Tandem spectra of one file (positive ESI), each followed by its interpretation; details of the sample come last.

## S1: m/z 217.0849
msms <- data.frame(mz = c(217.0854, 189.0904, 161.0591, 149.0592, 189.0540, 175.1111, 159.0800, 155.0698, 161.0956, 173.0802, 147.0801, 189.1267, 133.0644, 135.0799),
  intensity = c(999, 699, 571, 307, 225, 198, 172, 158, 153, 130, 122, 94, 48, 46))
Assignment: Ion formula C13H13O3+; adduct and structure open. Retention time: 6.1 min.
Annotated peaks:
  133.0644 C9H9O+ (loss of C4H4O2)
  135.0799 C9H11O+ (loss of C4H2O2)
  147.0801 C10H11O+ (loss of C3H2O2)
  149.0592 C9H9O2+ (loss of C4H4O)
  159.0800 C11H11O+ (loss of C2H2O2)
  161.0591 C10H9O2+ (loss of C3H4O)
  161.0956 C11H13O+ (loss of C2O2)
  189.0540 C11H9O3+ (loss of C2H4)
  189.0904 C12H13O2+ (loss of CO)
  217.0854 precursor

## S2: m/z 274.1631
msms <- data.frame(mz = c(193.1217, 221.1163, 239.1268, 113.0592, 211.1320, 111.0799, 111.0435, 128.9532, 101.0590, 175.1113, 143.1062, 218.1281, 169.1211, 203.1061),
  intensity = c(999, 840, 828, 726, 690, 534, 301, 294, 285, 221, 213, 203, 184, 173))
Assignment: Ion formula C13H24NO5+; adduct and structure open. Retention time: 4.7 min.
Annotated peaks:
  101.0590 C5H9O2+
  111.0435 C6H7O2+
  111.0799 C7H11O+
  113.0592 C6H9O2+
  143.1062 C8H15O2+
  169.1211 C10H17O2+
  175.1113 C12H15O+ (loss of CH9NO4)
  193.1217 C12H17O2+ (loss of CH7NO3)
  203.1061 C13H15O2+ (loss of H9NO3)
  211.1320 C12H19O3+ (loss of CH5NO2)
  221.1163 C13H17O3+ (loss of 2 H2O + NH3)
  239.1268 C13H19O4+ (loss of H2O + NH3)

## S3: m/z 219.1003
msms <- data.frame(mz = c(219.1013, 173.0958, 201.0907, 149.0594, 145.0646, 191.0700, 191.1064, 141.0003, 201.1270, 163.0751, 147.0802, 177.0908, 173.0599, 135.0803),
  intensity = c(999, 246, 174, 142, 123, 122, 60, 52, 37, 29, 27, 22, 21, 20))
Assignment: Ion formula C13H15O3+; adduct and structure open. Retention time: 6.2 min.
Annotated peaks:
  135.0803 C9H11O+ (loss of C4H4O2)
  145.0646 C10H9O+ (loss of C3H6O2)
  147.0802 C10H11O+ (loss of C3H4O2)
  149.0594 C9H9O2+ (loss of C4H6O)
  163.0751 C10H11O2+ (loss of C3H4O)
  173.0599 C11H9O2+ (loss of C2H6O)
  173.0958 C12H13O+ (loss of CH2O2)
  177.0908 C11H13O2+ (loss of C2H2O)
  191.0700 C11H11O3+ (loss of C2H4)
  191.1064 C12H15O2+ (loss of CO)
  201.0907 C13H13O2+ (loss of H2O)
  219.1013 precursor

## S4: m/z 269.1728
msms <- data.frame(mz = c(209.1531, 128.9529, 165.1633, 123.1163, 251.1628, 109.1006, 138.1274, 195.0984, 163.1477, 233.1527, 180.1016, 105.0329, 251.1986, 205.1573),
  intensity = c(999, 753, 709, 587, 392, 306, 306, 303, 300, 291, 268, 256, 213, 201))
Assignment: Ion formula C15H25O4+; adduct and structure open. Retention time: 5.1 min.
Annotated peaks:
  105.0329 C7H5O+
  109.1006 C8H13+
  123.1163 C9H15+
  163.1477 C12H19+
  165.1633 C12H21+
  205.1573 C14H21O+ (loss of CH2O2 + H2O)
  209.1531 C13H21O2+ (loss of C2H4O2)
  233.1527 C15H21O2+ (loss of 2 H2O)
  251.1628 C15H23O3+ (loss of H2O)

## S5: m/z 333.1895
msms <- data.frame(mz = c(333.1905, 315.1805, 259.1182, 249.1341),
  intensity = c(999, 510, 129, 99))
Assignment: Likely formula C17H24N4O3 ([M+H]+, ion C17H25N4O3+). Retention time: 6.3 min.
Annotated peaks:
  249.1341 C12H17N4O2+ (loss of C5H8O)
  259.1182 C13H15N4O2+ (loss of C4H10O)
  315.1805 C17H23N4O2+ (loss of H2O)
  333.1905 precursor
Ranked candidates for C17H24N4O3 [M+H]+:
  CN(C)c1cc2c(cc1NC(=O)C(C)(C)C)n(C)c(=O)c(=O)n2C 13%
  CC(C)c1cnc2c(c1NC(=O)C(C)(C)C)c(=O)n(C)c(=O)n2C 7%
  CCCc1cnc2c(c1NC(=O)C(C)(C)C)c(=O)n(C)c(=O)n2C 5%
  something else 75%

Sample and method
Organism or sample type: Homo sapiens
MS platform: LTQ Orbitrap Velos
Preparation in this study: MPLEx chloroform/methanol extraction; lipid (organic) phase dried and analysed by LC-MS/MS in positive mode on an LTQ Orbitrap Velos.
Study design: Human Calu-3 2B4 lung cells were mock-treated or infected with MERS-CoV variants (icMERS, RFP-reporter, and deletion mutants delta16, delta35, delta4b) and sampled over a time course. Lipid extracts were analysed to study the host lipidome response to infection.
Run details: material: Calu-3 2B4 cells; method: lipidomics, positive mode; treatment: MERS-CoV delta16 mutant infection; time: 0 hours
Project: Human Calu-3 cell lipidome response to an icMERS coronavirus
